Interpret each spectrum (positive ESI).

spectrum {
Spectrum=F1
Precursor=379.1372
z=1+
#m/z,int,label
91.054,56,C7H7+
95.049,28,
107.085,22,
119.049,237,C8H7O+
135.044,48,
137.059,55,
145.028,26,
147.044,1000,C9H7O2+
148.047,94,
163.040,62,
165.054,58,C9H9O3+
177.054,34,
179.072,25,
}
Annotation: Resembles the [M+H-H2O]+ spectrum of Glucopyranose, 1-O-[(2E)-3-(2-hydroxyphenyl)-1-oxo-2-propen-1-yl]- (O=C(C=Cc1ccccc1O)OC1OC(CO)C(O)C(O)C1O, m/z 309.0969); the precursor differs by +C4H6O. Ion formula C19H23O8+. The scaffold is a hypothesis. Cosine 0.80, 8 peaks. Retention 13.5 min.

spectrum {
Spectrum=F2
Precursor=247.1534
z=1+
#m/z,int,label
81.070,277,C6H9+ (loss of C6H14O5)
83.085,107,C6H11+ (loss of C6H12O5)
91.055,255,C7H7+ (loss of C5H16O5)
105.070,176,C8H9+ (loss of C4H14O5)
107.085,239,C8H11+ (loss of C4H12O5)
109.101,145,C8H13+ (loss of C4H10O5)
115.054,183,C9H7+ (loss of C3H16O5)
122.105,112,
123.116,1000,C9H15+ (loss of C3H8O5)
133.103,284,
135.045,111,C8H7O2+ (loss of C4H16O3)
137.097,120,
149.097,96,
151.111,890,C10H15O+ (loss of C2H8O4)
153.089,96,
161.096,616,C11H13O+ (loss of CH10O4)
169.122,100,C10H17O2+ (loss of C2H6O3)
173.060,120,
179.106,821,C11H15O2+ (loss of CH8O3)
180.109,237,
185.133,201,
197.117,832,C11H17O3+ (loss of CH6O2)
}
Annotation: Ion C12H23O5+, likely [M+H]+ of C12H22O5; structure open. Retention 13.7 min.

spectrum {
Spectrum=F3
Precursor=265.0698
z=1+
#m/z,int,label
65.039,96,C5H5+
68.997,80,C3HO2+ (loss of C10H12O4)
87.008,142,C3H3O3+ (loss of C10H10O3)
89.038,207,C7H5+ (loss of C6H8O6)
103.054,179,C8H7+ (loss of C5H6O6)
105.034,126,C7H5O+ (loss of C6H8O5)
105.070,83,C8H9+ (loss of C5H4O6)
115.055,93,C9H7+ (loss of C4H6O6)
117.033,79,C8H5O+ (loss of C5H8O5)
119.048,96,C8H7O+ (loss of C5H6O5)
135.044,638,C8H7O2+ (loss of C5H6O4)
145.029,150,C9H5O2+ (loss of C4H8O4)
147.043,235,C9H7O2+ (loss of C4H6O4)
149.023,92,C8H5O3+ (loss of C5H8O3)
149.059,443,C9H9O2+ (loss of C4H4O4)
151.038,173,C8H7O3+ (loss of C5H6O3)
175.039,1000,C10H7O3+ (loss of C3H6O3)
176.042,150,
189.054,131,C11H9O3+ (loss of C2H4O3)
217.050,148,C12H9O4+ (loss of CH4O2)
229.050,103,C13H9O4+ (loss of 2 H2O)
247.060,136,C13H11O5+ (loss of H2O)
}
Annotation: Ion C13H13O6+, likely [M+H]+ of C13H12O6; structure open. Retention 13.9 min.

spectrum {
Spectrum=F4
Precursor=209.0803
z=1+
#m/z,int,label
91.054,930,C7H7+ (loss of C4H6O4)
103.055,389,C8H7+ (loss of C3H6O4)
105.034,437,C7H5O+ (loss of C4H8O3)
117.034,308,C8H5O+ (loss of C3H8O3)
118.041,239,C8H6O+•
119.050,236,
121.065,657,C8H9O+ (loss of C3H4O3)
131.049,396,C9H7O+ (loss of C2H6O3)
133.028,391,C8H5O2+ (loss of C3H8O2)
134.037,259,C8H6O2+•
145.029,377,C9H5O2+ (loss of C2H8O2)
147.043,552,C9H7O2+ (loss of C2H6O2)
148.052,393,C9H8O2+•
149.060,851,C9H9O2+ (loss of C2H4O2)
153.055,274,C8H9O3+ (loss of C3H4O)
163.076,413,C10H11O2+ (loss of CH2O2)
166.063,257,C9H10O3+•
177.055,911,C10H9O3+ (loss of CH4O)
181.049,298,C9H9O4+ (loss of C2H4)
181.086,233,C10H13O3+ (loss of CO)
191.070,1000,C11H11O3+ (loss of H2O)
209.082,288,C11H13O4+ (precursor)
}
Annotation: Ion C11H13O4+, likely [M+H]+ of C11H12O4; structure open. Retention 13.9 min.
Candidates for C11H12O4 [M+H]+, with the chance of each: Sinapaldehyde, COc1cc(C=CC=O)cc(OC)c1O, p=33%; Methyl ferulate, COC(=O)C=Cc1ccc(O)c(OC)c1, p=4%; something else, p=63%

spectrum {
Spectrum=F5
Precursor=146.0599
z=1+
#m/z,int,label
65.039,56,C5H5+ (loss of C4H3NO)
89.039,65,C7H5+ (loss of C2H3NO)
90.048,51,
91.055,437,C7H7+ (loss of C2HNO)
115.040,20,
117.057,172,C8H7N+•
118.065,1000,C8H8N+ (loss of CO)
119.050,243,C8H7O+ (loss of HCN)
119.068,86,
122.018,27,
146.059,52,C9H8NO+ (precursor)
}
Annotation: Composition C9H8NO+; not identified further. Retention 14.0 min.

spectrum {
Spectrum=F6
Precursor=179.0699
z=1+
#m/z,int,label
55.018,57,
65.039,69,
79.054,61,C6H7+ (loss of C4H4O3)
89.039,109,
90.046,59,
91.054,345,C7H7+ benzyl/tropylium
92.057,48,
103.054,71,C8H7+ (loss of C2H4O3)
105.044,68,
105.070,87,C8H9+ (loss of C2H2O3)
107.049,155,
118.041,145,C8H6O+•
119.049,815,C8H7O+ (loss of C2H4O2)
133.064,240,C9H9O+ (loss of CH2O2)
135.045,59,C8H7O2+ (loss of C2H4O)
136.052,173,C8H8O2+•
146.036,173,C9H6O2+•
147.044,1000,C9H7O2+ coumaroyl acylium
148.048,114,
161.060,514,C10H9O2+ (loss of H2O)
164.046,97,
179.070,80,C10H11O3+ (precursor)
}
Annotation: Level 2: Coniferyl aldehyde | C10H10O3 | [M+H]+ | c1(C=CC=O)ccc(O)c(OC)c1. Belongs to Benzenoids > Phenols. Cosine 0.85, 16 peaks. Retention 14.1 min.

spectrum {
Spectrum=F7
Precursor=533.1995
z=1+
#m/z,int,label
137.060,343,C8H9O2+
147.044,319,C9H7O2+
163.039,198,C9H7O3+
163.075,216,C10H11O2+
175.076,270,C11H11O2+
261.092,341,
275.069,214,C18H11O3+
277.082,212,
278.093,445,C18H14O3+•
289.086,196,C19H13O3+
290.091,309,
306.087,222,
321.112,896,C20H17O4+
322.115,265,
323.090,381,
338.114,281,C20H18O5+•
339.122,437,C20H19O5+ (loss of C7H14O6)
353.138,1000,C21H21O5+ (loss of C6H12O6)
354.139,323,
371.146,325,
372.153,253,
533.201,998,C27H33O11+ (precursor)
}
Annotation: Composition C27H33O11+; not identified further. Retention 14.4 min.

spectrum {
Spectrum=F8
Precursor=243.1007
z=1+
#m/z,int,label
91.055,359,C7H7+ (loss of C8H8O3)
101.059,134,C5H9O2+ (loss of C10H6O)
105.045,179,
107.049,875,C7H7O+ (loss of C8H8O2)
119.050,242,C8H7O+ (loss of C7H8O2)
121.065,299,C8H9O+ (loss of C7H6O2)
129.069,141,
133.066,307,C9H9O+ (loss of C6H6O2)
134.073,383,C9H10O+•
135.044,1000,C8H7O2+ (loss of C7H8O)
141.070,152,C11H9+ (loss of C4H6O3)
152.063,182,C12H8+•
153.070,288,C12H9+ (loss of C3H6O3)
155.085,157,C12H11+ (loss of C3H4O3)
165.069,667,C13H9+ (loss of C2H6O3)
166.074,231,
181.064,279,C13H9O+ (loss of C2H6O2)
201.184,317,
210.068,158,C14H10O2+•
211.075,303,C14H11O2+ (loss of CH4O)
228.079,169,
243.101,792,C15H15O3+ (precursor)
}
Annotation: Composition C15H15O3+; not identified further. Retention 15.2 min.

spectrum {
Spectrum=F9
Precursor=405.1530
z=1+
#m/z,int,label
105.071,25,
107.049,167,C7H7O+
121.064,40,
123.044,37,
133.065,26,
134.072,64,
135.044,117,C8H7O2+
165.069,29,
210.067,22,
211.075,31,
212.081,26,
242.094,44,
243.101,1000,C15H15O3+ (loss of C6H10O5)
244.105,137,
311.057,24,
312.059,25,
}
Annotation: Ion C21H25O8+, likely [M+H]+ of C21H24O8; structure open. Class: Stilbenes. Retention 15.2 min.
Candidates for C21H24O8 [M+H]+, with the chance of each: Desoxyrhaponticin, COc1ccc(C=Cc2cc(O)cc(OC3OC(CO)C(O)C(O)C3O)c2)cc1, p=11%; Pinostilbenoside, COc1cc(O)cc(C=Cc2ccc(OC3OC(CO)C(O)C(O)C3O)cc2)c1, p=9%; something else, p=80%

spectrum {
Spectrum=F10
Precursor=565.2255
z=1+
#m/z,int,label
121.064,188,
123.043,123,
129.055,398,C6H9O3+
147.044,409,C9H7O2+
147.066,319,C6H11O4+
148.047,105,
149.061,252,C9H9O2+
155.083,103,
163.039,193,C9H7O3+
177.054,157,C10H9O3+
191.069,113,
256.109,134,C16H16O3+•
257.117,1000,C16H17O3+
258.119,275,
275.089,108,
281.117,309,C18H17O3+
299.127,339,C18H19O4+
323.125,249,
367.098,111,
367.146,113,
370.711,123,
563.178,123,
}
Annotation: Composition C28H37O12+; not identified further. Retention 15.4 min.
Candidates for C28H36O12 [M+H]+, with the chance of each: COc1ccc(C=Cc2cc(OC)cc(OC3OC(COC4OC(C)C(O)C(O)C4O)C(O)C(O)C3O)c2)cc1, p=15%; COc1cc(C=Cc2ccc(OC3OC(COC4OC(C)C(O)C(O)C4O)C(O)C(O)C3O)cc2)cc(OC)c1, p=11%; something else, p=74%

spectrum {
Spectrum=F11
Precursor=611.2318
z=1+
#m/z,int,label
85.028,99,C4H5O2+
97.027,41,
121.065,964,C8H9O+
122.068,41,
129.057,103,
138.032,32,
147.044,110,C9H7O2+
159.064,38,
163.077,38,
165.056,54,
177.054,50,C10H9O3+
183.065,38,
245.085,32,
269.104,41,
273.100,35,
302.040,39,
303.123,1000,C17H19O5+
304.126,131,
345.132,75,
380.986,32,
447.160,107,
465.174,58,C23H29O10+ (loss of C6H10O4)
}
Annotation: Composition C29H39O14+; not identified further. Retention 15.5 min.

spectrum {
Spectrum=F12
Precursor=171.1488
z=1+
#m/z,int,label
46.065,709,C2H8N+ (loss of C7H11NO)
55.054,1000,C4H7+ (loss of C5H12N2O)
55.065,171,
72.044,611,C3H6NO+ (loss of C6H13N)
73.048,246,
81.069,103,C6H9+ (loss of C3H10N2O)
83.086,595,C6H11+ (loss of C3H8N2O)
89.071,859,C3H9N2O+ (loss of C6H10)
92.063,103,C7H8+•
97.969,122,
107.085,171,C8H11+ (loss of CH8N2O)
108.087,141,
113.980,124,
116.070,129,
118.983,108,
119.047,122,
126.923,112,
127.993,98,
129.989,98,
144.935,176,
167.951,134,
171.148,1000,C9H19N2O+ (precursor)
}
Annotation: Ion C9H19N2O+, likely [M+H]+ of C9H18N2O; structure open. Retention 15.7 min.
Candidates for C9H18N2O [M+H]+, with the chance of each: 3-Cyclohexyl-1,1-dimethylurea, CN(C)C(=O)NC1CCCCC1, p=13%; 1-Cyclohexyl-3-ethylurea, CCNC(=O)NC1CCCCC1, p=9%; something else, p=78%

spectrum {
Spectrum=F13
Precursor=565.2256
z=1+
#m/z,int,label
85.030,87,
97.029,63,C5H5O2+
121.065,229,C8H9O+
123.044,46,C7H7O2+
129.055,231,C6H9O3+
147.045,86,C9H7O2+
147.066,144,C6H11O4+
147.080,83,C10H11O+
161.060,49,C10H9O2+
213.088,49,
242.094,52,
256.109,49,
257.117,1000,C16H17O3+
258.121,149,
269.116,186,
281.120,88,
299.123,91,
307.130,46,
323.126,57,
383.148,40,
385.166,46,C22H25O6+ (loss of C6H12O6)
403.173,54,
}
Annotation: Composition C28H37O12+; not identified further. Retention 16.0 min.
Candidates for C28H36O12 [M+H]+, with the chance of each: COc1ccc(C=Cc2cc(OC)cc(OC3OC(COC4OC(C)C(O)C(O)C4O)C(O)C(O)C3O)c2)cc1, p=19%; COc1cc(C=Cc2ccc(OC3OC(COC4OC(C)C(O)C(O)C4O)C(O)C(O)C3O)cc2)cc(OC)c1, p=10%; something else, p=71%

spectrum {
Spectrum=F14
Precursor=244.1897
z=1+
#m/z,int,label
55.054,85,C4H7+ (loss of C9H19NO3)
81.070,73,C6H9+ (loss of C7H17NO3)
83.086,87,C6H11+ (loss of C7H15NO3)
95.087,84,C7H11+ (loss of C6H15NO3)
97.102,127,C7H13+ (loss of C6H13NO3)
107.085,176,C8H11+ (loss of C5H15NO3)
111.082,119,
121.101,194,C9H13+ (loss of C4H13NO3)
124.113,127,C8H14N+ (loss of C5H12O3)
128.107,76,C7H14NO+ (loss of C6H12O2)
163.148,603,C12H19+ (loss of CH7NO3)
164.152,74,
173.133,220,C13H17+ (loss of H9NO3)
180.175,586,C12H22N+ (loss of CH2O2 + H2O)
181.159,366,C12H21O+ (loss of CH5NO2)
181.176,101,
198.185,282,C12H24NO+ (loss of CH2O2)
208.170,78,C13H22NO+ (loss of 2 H2O)
209.153,92,C13H21O2+ (loss of H2O + NH3)
226.180,1000,C13H24NO2+ (loss of H2O)
227.165,106,C13H23O3+ (loss of NH3)
227.183,179,
}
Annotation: Composition C13H26NO3+; not identified further. Class: Fatty Acyls. Retention 17.9 min.

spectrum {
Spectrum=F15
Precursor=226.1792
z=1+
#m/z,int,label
55.055,355,C4H7+ (loss of C9H17NO2)
69.070,286,C5H9+ (loss of C8H15NO2)
79.054,247,C6H7+ (loss of C7H17NO2)
83.087,300,
91.055,133,C7H7+ (loss of C6H17NO2)
93.071,228,C7H9+ (loss of C6H15NO2)
95.085,233,C7H11+ (loss of C6H13NO2)
97.065,314,C6H9O+ (loss of C7H15NO)
97.101,389,C7H13+ (loss of C6H11NO2)
107.087,414,
110.096,303,C7H12N+ (loss of C6H12O2)
111.083,189,
114.092,192,C6H12NO+ (loss of C7H12O)
121.101,594,C9H13+ (loss of C4H11NO2)
124.113,147,C8H14N+ (loss of C5H10O2)
139.113,156,
139.147,136,C10H19+ (loss of C3H5NO2)
142.122,139,C8H16NO+ (loss of C5H8O)
163.146,186,
180.175,1000,C12H22N+ (loss of CH2O2)
181.159,244,C12H21O+ (loss of CH3NO)
226.179,175,C13H24NO2+ (precursor)
}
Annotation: Composition C13H24NO2+; not identified further. Retention 17.9 min.

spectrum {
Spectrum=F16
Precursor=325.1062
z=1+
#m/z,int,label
91.054,436,C7H7+
95.048,102,
105.070,1000,C8H9+
109.067,110,
109.102,148,
119.050,273,C8H7O+
139.066,105,
147.044,661,C9H7O2+ (loss of C10H10O3)
148.049,99,
162.967,102,
163.040,194,C9H7O3+ (loss of C10H10O2)
176.035,99,
190.070,87,
218.074,133,
220.085,138,
233.093,117,
239.092,87,
252.122,99,
252.993,89,
266.999,92,
280.194,87,
307.081,89,
}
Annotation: Composition C19H17O5+; not identified further. Retention 18.7 min.

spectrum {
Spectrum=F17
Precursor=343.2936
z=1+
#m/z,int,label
57.070,35,
91.053,23,
104.068,23,
107.086,27,
109.103,40,
137.059,27,
165.073,24,
183.176,21,
226.217,350,C14H28NO+ (loss of C5H11NO2)
240.233,1000,C15H30NO+ (loss of C4H9NO2)
241.235,131,
299.269,23,
343.289,22,
}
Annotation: Composition C19H39N2O3+; not identified further. Retention 20.5 min.

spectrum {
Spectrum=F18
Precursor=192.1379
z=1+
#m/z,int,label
66.041,49,
91.054,445,C7H7+ (loss of C5H11NO)
92.059,72,
97.065,45,C6H9O+ (loss of C6H9N)
106.065,37,
107.074,44,
113.095,42,C7H13O+ (loss of C5H5N)
117.034,73,
119.049,1000,C8H7O+ (loss of C4H11N)
119.086,51,C9H11+ (loss of C3H7NO)
120.056,54,
126.970,50,
126.990,60,
129.072,38,
131.048,43,
133.101,44,C10H13+ (loss of C2H5NO)
134.893,37,
154.078,37,
160.039,37,
175.082,78,
177.057,36,
192.138,285,C12H18NO+ (precursor)
}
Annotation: Composition C12H18NO+; not identified further. Class: Benzene and substituted derivatives. Retention 20.6 min.

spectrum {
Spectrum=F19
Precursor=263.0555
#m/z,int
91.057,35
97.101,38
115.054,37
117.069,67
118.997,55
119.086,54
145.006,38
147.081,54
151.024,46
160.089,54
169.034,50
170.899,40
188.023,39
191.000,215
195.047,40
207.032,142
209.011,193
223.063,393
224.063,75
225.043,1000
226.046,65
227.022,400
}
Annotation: No annotation. Retention 20.6 min.

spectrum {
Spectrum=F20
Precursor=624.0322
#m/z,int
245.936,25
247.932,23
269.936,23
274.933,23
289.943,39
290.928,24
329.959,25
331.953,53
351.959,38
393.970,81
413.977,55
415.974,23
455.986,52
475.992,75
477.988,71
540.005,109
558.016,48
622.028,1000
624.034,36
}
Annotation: Not annotated. Retention 23.4 min.

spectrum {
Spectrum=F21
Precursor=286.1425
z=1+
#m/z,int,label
45.033,43,C2H5O+
86.097,50,C5H12N+
112.039,65,C5H6NO2+ (loss of C12H14O)
112.075,48,C6H10NO+ (loss of C11H10O2)
115.055,637,C9H7+ (loss of C8H13NO3)
123.114,77,
135.044,167,C8H7O2+ (loss of C9H13NO)
135.118,51,
143.049,65,C10H7O+ (loss of C7H13NO2)
143.085,55,C11H11+ (loss of C6H9NO3)
147.050,46,
151.147,47,
153.114,46,
158.084,91,
170.053,46,
170.106,64,
171.045,118,C11H7O2+ (loss of C6H13NO)
181.120,46,
183.041,47,
201.054,1000,C12H9O3+ (loss of C5H11N)
241.048,67,
286.145,560,C17H20NO3+ (precursor)
}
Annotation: Composition C17H20NO3+; not identified further. Class: Benzodioxoles. Retention 24.5 min.

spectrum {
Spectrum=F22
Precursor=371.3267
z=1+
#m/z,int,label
69.069,23,
71.084,24,
109.065,31,
109.101,37,
110.108,22,
123.082,24,
129.055,44,C6H9O3+
140.143,24,
146.973,22,
148.074,33,
149.055,28,
167.119,24,
197.154,34,
215.062,24,
216.078,50,
254.248,156,C16H32NO+ (loss of C5H11NO2)
268.263,1000,C17H34NO+ (loss of C4H9NO2)
269.266,164,
286.043,23,
305.091,23,
311.294,25,
313.066,26,
}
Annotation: Composition C21H43N2O3+; not identified further. Retention 24.8 min.

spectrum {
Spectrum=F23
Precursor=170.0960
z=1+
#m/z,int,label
51.023,69,C4H3+ (loss of C8H9N)
67.054,56,C5H7+ (loss of C7H5N)
83.049,60,
92.049,231,C6H6N+ (loss of C6H6)
93.057,668,C6H7N+•
94.060,111,
101.951,46,
105.045,146,
110.059,76,
126.030,56,
127.972,78,
133.076,58,
142.063,46,
144.983,51,
152.064,106,
152.106,58,
168.068,56,
170.096,1000,C12H12N+ (precursor)
}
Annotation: Composition C12H12N+; not identified further. Class: Benzene and substituted derivatives. Retention 26.1 min.

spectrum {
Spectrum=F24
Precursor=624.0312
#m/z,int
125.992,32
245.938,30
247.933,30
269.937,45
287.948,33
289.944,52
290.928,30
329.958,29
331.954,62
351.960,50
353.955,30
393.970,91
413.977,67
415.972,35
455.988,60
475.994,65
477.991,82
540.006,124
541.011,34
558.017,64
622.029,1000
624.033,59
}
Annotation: Not annotated. Retention 27.1 min.

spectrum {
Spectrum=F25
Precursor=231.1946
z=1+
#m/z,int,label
45.033,168,C2H5O+ (loss of C11H22O2)
55.054,88,C4H7+ (loss of C9H20O3)
57.070,260,C4H9+ (loss of C9H18O3)
67.054,61,C5H7+ (loss of C8H20O3)
69.069,51,C5H9+ (loss of C8H18O3)
71.087,34,
75.044,27,
87.081,44,C5H11O+ (loss of C8H16O2)
89.060,336,
101.059,61,C5H9O2+ (loss of C8H18O)
103.054,35,
103.075,138,C5H11O2+ (loss of C8H16O)
109.101,182,C8H13+ (loss of C5H14O3)
110.107,27,
122.031,36,
127.112,546,C8H15O+ (loss of C5H12O2)
145.122,1000,C8H17O2+ (loss of C5H10O)
146.125,120,
163.134,192,C8H19O3+ (loss of C5H8)
186.148,47,
189.054,30,
195.100,26,
}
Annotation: Ion C13H27O3+, likely [M+H]+ of C13H26O3; structure open. Class: Fatty Acyls. Retention 28.2 min.

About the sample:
Organism or sample type: Stereospermum acuminatissimum
Study design: Dereplication of iridoid-type compounds in an extract of Stereospermum acuminatissimum using GNPS molecular networking.
Study: extraction of irridoids from stereospermum genus.
